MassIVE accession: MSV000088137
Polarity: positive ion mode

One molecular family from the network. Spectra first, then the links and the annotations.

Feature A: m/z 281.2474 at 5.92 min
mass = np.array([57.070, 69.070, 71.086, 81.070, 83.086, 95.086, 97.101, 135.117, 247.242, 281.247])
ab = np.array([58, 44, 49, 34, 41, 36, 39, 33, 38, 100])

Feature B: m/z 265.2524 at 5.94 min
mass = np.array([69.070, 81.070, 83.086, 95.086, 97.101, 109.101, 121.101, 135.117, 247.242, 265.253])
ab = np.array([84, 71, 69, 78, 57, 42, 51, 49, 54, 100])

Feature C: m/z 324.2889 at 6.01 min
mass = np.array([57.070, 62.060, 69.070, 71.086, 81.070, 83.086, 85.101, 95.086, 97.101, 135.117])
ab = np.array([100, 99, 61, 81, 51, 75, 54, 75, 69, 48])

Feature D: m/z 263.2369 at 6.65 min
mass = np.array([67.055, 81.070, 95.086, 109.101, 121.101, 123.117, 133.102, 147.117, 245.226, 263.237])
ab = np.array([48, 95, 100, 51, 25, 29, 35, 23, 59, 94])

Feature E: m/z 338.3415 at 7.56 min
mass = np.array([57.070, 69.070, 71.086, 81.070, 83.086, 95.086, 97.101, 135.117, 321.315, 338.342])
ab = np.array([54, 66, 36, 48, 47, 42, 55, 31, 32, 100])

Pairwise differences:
C = A +C2H5N (43.042)
A = B +O (15.995)
B = D +H2 (2.015)
E = B +C4H11N (73.089)

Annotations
C: NAE 18:2, C20H37NO2, [M+H]+; N-acylethanolamine by its class-specific fragments.
A: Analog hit: FA 18:1 | [M+H-H2O]+ | delta +15.9949 | +O. That gives C18H33O2+. Likely change: an extra oxygen (hydroxylated or oxidized form). Treat the relationship as a lead only.
B: Composition C18H33O+; not identified further.
D: Composition C18H31O+; not identified further.
E: Lipid FA 22:1 amide (C22H43NO, [M+H]+), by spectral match.
